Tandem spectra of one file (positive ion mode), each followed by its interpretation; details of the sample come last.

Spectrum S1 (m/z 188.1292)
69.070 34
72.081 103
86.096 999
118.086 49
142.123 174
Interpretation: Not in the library, but it fragments like Gly-Ile (CCC(C)C(NC(=O)CN)C(=O)O) offset by -0.9952 = +CH -N. Formula C9H17NO3, [M+H]+. The link is tentative. tR 29 s.
Fragment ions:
  69.070: C5H9+
  72.081: C4H10N+
  86.096: C5H12N+
  118.086: C5H12NO2+
  142.123: C8H16NO+

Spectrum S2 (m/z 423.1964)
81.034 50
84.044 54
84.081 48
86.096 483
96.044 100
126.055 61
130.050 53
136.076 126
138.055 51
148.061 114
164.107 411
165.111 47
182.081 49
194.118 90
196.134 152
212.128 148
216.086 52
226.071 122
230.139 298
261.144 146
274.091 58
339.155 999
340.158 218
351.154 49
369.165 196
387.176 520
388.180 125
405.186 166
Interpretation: C17H31N2O10+; most likely C17H30N2O10 as [M+H]+. No structure assigned. tR 30 s.
Fragment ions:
  81.034: C5H5O+
  84.044: C4H6NO+
  84.081: C5H10N+
  86.096: C5H12N+
  96.044: C5H6NO+
  126.055: C6H8NO2+
  130.050: C5H8NO3+
  136.076: C8H10NO+
  138.055: C7H8NO2+
  148.061: C5H10NO4+
  164.107: C10H14NO+
  182.081: C9H12NO3+
  194.118: C11H16NO2+
  196.134: C11H18NO2+
  212.128: C11H18NO3+
  216.086: C9H14NO5+
  226.071: C10H12NO5+
  230.139: C11H20NO4+
  261.144: C11H21N2O5+
  274.091: C11H16NO7+
  339.155: C16H23N2O6+
  351.154: C17H23N2O6+
  369.165: C17H25N2O7+
  387.176: C17H27N2O8+
  405.186: C17H29N2O9+
Candidates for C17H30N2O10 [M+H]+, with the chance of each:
  N-Fructosyl isoleucylglutamate, CCC(C)C(NCC1(O)OCC(O)C(O)C1O)C(=O)NC(CCC(=O)O)C(=O)O: 0.14
  CC(C)CC(NCC(=O)C(O)C(O)C(O)CO)C(=O)NC(CCC(=O)O)C(=O)O (in silico): 0.10
  something else: 0.76

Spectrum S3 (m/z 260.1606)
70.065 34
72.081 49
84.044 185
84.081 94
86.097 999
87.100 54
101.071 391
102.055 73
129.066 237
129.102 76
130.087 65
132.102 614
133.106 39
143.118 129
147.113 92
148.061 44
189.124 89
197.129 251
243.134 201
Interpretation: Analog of gamma-Glutamylleucine (CC(C)CC(N=C(O)CCC(N)C(=O)O)C(=O)O); mass difference -0.9840, +HN -O. Ion C11H22N3O4+, neutral C11H21N3O4. Treat the relationship as a lead only. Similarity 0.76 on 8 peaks. tR 52 s.
Fragment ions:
  84.044: C4H6NO+
  86.097: C5H12N+
  101.071: C4H9N2O+
  102.055: C4H8NO2+
  129.066: C5H9N2O2+
  132.102: C6H14NO2+
  197.129: C10H17N2O2+
  243.134: C11H19N2O4+

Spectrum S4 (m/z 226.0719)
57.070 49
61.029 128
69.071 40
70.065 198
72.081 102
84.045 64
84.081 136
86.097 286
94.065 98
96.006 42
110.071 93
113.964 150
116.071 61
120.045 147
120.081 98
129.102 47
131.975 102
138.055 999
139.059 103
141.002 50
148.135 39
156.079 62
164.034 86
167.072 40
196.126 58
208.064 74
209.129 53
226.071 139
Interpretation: C10H12NO5+; most likely C10H11NO5 as [M+H]+. No structure assigned. tR 61 s.
Fragment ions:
  57.070: C4H9+
  61.029: C2H5O2+
  69.071: C5H9+
  70.065: C4H8N+
  84.045: C4H6NO+
  94.065: C6H8N+
  120.045: C7H6NO+
  120.081: C8H10N+
  138.055: C7H8NO2+
  164.034: C8H6NO3+
  226.071: precursor
Candidates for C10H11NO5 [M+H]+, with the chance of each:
  O=C(O)c1ccc(NC(=O)C(O)CO)cc1 (in silico): 0.12
  2,3-dihydroxypropanoyl 4-aminobenzoate, Nc1ccc(C(=O)OC(=O)C(O)CO)cc1: 0.04
  something else: 0.84

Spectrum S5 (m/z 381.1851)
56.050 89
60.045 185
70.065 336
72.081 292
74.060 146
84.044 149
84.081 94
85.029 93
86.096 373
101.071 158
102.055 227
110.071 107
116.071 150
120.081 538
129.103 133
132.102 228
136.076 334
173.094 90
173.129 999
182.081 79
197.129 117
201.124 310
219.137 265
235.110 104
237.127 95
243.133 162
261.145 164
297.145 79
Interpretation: C15H29N2O9+; most likely C15H28N2O9 as [M+H]+. No structure assigned. Class: Carboxylic acids and derivatives. tR 69 s.
Fragment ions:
  56.050: C3H6N+
  60.045: C2H6NO+
  70.065: C4H8N+
  72.081: C4H10N+
  74.060: C3H8NO+
  84.044: C4H6NO+
  84.081: C5H10N+
  85.029: C4H5O2+
  86.096: C5H12N+
  101.071: C4H9N2O+
  102.055: C4H8NO2+
  116.071: C5H10NO2+
  120.081: C8H10N+
  129.103: C6H13N2O+
  132.102: C6H14NO2+
  136.076: C8H10NO+
  173.129: C8H17N2O2+
  182.081: C9H12NO3+
  197.129: C10H17N2O2+
  201.124: C9H17N2O3+
  219.137: C14H19O2+
  243.133: C11H19N2O4+
  261.145: C11H21N2O5+
  297.145: C14H21N2O5+

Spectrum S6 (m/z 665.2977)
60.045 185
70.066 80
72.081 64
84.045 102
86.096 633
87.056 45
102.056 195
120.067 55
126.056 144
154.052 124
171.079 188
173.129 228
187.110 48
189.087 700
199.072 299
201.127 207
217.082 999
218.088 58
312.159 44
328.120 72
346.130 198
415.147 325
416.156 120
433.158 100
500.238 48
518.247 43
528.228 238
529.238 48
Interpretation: C26H45N6O14+; most likely C26H44N6O14 as [M+H]+. No structure assigned. Class: Polypeptides. tR 77 s.
Fragment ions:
  60.045: C2H6NO+
  70.066: C4H8N+
  72.081: C4H10N+
  84.045: C4H6NO+
  86.096: C5H12N+
  87.056: C3H7N2O+
  102.056: C4H8NO2+
  154.052: C10H6N2+•
  171.079: C10H9N3+•
  173.129: C8H17N2O2+
  201.127: C14H17O+
  312.159: C19H22NO3+
  416.156: C18H26NO10+

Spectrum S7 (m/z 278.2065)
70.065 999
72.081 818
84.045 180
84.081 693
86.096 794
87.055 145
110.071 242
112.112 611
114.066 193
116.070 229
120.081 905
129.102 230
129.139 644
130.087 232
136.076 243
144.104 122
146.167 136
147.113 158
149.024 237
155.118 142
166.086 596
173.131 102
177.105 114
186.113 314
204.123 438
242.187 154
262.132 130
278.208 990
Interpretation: Composition C12H28N3O4+; not identified further. This ion alone may not settle the call. tR 80 s.
Fragment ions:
  70.065: C4H8N+
  72.081: C4H10N+
  84.045: C4H6NO+
  84.081: C5H10N+
  86.096: C5H12N+
  87.055: C3H7N2O+
  110.071: C5H8N3+
  112.112: C7H14N+
  114.066: C4H8N3O+
  116.070: C5H10NO2+
  120.081: C8H10N+
  129.102: C6H13N2O+
  129.139: C7H17N2+
  130.087: C6H12NO2+
  136.076: C8H10NO+
  147.113: C6H15N2O2+
  186.113: C9H16NO3+
  204.123: C9H18NO4+
  242.187: C12H24N3O2+
  278.208: precursor

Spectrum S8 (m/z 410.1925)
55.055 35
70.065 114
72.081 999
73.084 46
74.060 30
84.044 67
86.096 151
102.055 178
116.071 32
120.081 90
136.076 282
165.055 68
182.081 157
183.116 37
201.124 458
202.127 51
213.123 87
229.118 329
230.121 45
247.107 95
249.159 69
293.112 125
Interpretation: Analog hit: Glu-Val-Phe | CC(C)C(NC(=O)C(N)CCC(=O)O)C(=O)NC(Cc1ccccc1)C(=O)O | [M+H]+ | delta +15.9949 | +O. So [M+H]+ of C19H27N3O7. The formula is firmer than the structure. tR 86 s.
Fragment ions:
  55.055: C4H7+
  70.065: C4H8N+
  72.081: C4H10N+
  74.060: C3H8NO+
  84.044: C4H6NO+
  86.096: C5H12N+
  102.055: C4H8NO2+
  116.071: C5H10NO2+
  120.081: C8H10N+
  136.076: C8H10NO+
  165.055: C9H9O3+
  182.081: C9H12NO3+
  183.116: C14H15+
  201.124: C9H17N2O3+
  213.123: C10H17N2O3+
  229.118: C10H17N2O4+

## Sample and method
Source: Mus musculus
Instrument: Q-Exactive
Study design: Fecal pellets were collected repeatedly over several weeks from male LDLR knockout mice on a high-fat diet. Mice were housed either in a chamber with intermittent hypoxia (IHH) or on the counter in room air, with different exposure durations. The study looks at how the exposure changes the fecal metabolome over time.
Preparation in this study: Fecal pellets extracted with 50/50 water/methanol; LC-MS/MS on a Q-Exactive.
Time: collection 11
Latitude and longitude as deposited: 32.84 N, 117.26 W
Setting: On counter
Treatment: room air control
Dose: 6 weeks
Material: feces
Genotype: LDLR knockout
Extract: 50/50 water/methanol
Medium: high-fat diet
Cage: 8
Study: Mouse Fecal Metabolites
Keywords: Mouse, Fecal, Feces
